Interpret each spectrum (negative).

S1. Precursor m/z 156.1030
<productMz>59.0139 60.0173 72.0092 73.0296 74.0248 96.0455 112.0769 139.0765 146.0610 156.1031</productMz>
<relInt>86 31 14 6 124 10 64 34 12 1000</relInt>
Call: Ion formula C8H14NO2-; adduct and structure open. Class: Carboxylic acids and derivatives. Estimated probability 1.00.

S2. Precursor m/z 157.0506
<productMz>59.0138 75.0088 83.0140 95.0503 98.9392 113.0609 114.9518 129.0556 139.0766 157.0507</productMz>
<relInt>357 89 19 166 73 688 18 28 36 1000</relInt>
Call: Likely formula C7H10O4 ([M-H]-, ion C7H9O4-). Estimated probability 0.94.

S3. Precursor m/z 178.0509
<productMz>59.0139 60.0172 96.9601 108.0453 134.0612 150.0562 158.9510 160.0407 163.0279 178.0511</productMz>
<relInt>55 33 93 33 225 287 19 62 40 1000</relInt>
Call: Likely formula C9H9NO3 ([M-H]-, ion C9H8NO3-). Estimated probability 0.96.
Possible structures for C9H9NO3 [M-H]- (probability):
- 0.30 Erbstatin, O=CNC=Cc1cc(O)ccc1O
- 0.07 5-amino-6-hydroxy-7-methyl-1-benzofuran-3-one, Cc1c(O)c(N)cc2c1OCC2=O
- 0.06 4-hydroxy-2-methyl-1,4-benzoxazin-3-one, CC1Oc2ccccc2N(O)C1=O
- 0.57 not listed

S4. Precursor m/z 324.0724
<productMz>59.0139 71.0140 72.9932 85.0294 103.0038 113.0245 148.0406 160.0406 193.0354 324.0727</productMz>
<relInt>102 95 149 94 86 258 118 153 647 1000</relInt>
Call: Likely formula C14H15NO8 ([M-H]-, ion C14H14NO8-). Estimated probability 0.99.

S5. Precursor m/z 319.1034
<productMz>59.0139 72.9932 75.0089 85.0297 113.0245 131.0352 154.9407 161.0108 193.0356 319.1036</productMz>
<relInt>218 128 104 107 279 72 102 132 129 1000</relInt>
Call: Likely formula C13H20O9 ([M-H]-, ion C13H19O9-). Estimated probability 0.95.

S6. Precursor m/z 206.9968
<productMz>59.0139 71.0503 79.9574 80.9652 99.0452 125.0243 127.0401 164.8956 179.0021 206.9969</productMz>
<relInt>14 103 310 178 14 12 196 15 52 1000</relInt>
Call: Likely formula C6H8O6S ([M-H]-, ion C6H7O6S-). Estimated probability 0.99.
Possible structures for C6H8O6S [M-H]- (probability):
- 0.34 furaneol sulfate, CC1=C(OS(=O)(=O)O)C(=O)C(C)O1
- 0.05 4.5-Dimethyl-3-hydroxy-2,5-dihydrofuran-2-one sulfate, CC1=C(OS(=O)(=O)O)C(=O)OC1C
- 0.61 not listed

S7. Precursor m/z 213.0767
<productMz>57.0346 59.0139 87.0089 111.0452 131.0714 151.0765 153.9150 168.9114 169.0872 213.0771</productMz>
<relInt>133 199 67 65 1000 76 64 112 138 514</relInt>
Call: Likely formula C10H14O5 ([M-H]-, ion C10H13O5-). Estimated probability 0.84.

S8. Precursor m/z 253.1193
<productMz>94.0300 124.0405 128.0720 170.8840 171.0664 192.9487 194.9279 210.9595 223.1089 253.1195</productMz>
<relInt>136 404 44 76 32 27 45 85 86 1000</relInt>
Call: Likely formula C12H18N2O4 ([M-H]-, ion C12H17N2O4-). Estimated probability 0.95.
Possible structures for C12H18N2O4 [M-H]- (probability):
- 0.23 pyrraline, NC(CCCCn1c(C=O)ccc1CO)C(=O)O
- 0.06 Pyridosine, Cc1cc(=O)c(O)cn1CCCCC(N)C(=O)O
- 0.03 NC(CCCC[n+]1cc([O-])cc(CO)c1)C(=O)O
- 0.03 CCCCC(Nn1c(C=O)ccc1CO)C(=O)O
- 0.65 not listed

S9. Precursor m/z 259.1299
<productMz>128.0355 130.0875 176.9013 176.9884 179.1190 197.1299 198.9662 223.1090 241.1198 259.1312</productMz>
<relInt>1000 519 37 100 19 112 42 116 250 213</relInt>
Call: Ion formula C11H19N2O5-; adduct and structure open. Estimated probability 1.00.

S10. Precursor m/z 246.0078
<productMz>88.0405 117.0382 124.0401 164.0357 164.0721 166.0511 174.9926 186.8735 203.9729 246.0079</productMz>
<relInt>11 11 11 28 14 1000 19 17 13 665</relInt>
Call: Likely formula C8H9NO6S ([M-H]-, ion C8H8NO6S-). Estimated probability 0.75.
Possible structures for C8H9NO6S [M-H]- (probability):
- 0.07 [5-(2-aminoacetyl)-2-hydroxyphenyl] hydrogen sulfate, NCC(=O)c1ccc(O)c(OS(=O)(=O)O)c1
- 0.05 [4-[acetyl(hydroxy)amino]phenyl] hydrogen sulfate, CC(=O)N(O)c1ccc(OS(=O)(=O)O)cc1
- 0.03 Cc1cc(C)c([N+](=O)[O-])c(OS(=O)(=O)O)c1 (in silico)
- 0.85 not listed

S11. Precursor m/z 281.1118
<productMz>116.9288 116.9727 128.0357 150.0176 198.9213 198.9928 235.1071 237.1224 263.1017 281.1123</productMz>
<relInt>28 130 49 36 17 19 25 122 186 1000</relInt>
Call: Ion formula C11H18N2NaO5-; adduct and structure open. This ion alone may not settle the call. Estimated probability 0.94.

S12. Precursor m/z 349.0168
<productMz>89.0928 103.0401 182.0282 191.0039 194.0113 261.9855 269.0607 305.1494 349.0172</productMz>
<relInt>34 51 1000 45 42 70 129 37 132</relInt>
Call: Likely formula C11H14N2O7S2 ([M-H]-, ion C11H13N2O7S2-). Estimated probability 0.97.
Possible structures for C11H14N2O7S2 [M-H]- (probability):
- 0.16 CC(=O)Nc1ccc(OS(=O)(=O)O)c(SCC(N)C(=O)O)c1 (in silico)
- 0.03 NC(CSC(Cc1ccc(OS(=O)(=O)O)cc1)=NO)C(=O)O (in silico)
- 0.81 not listed
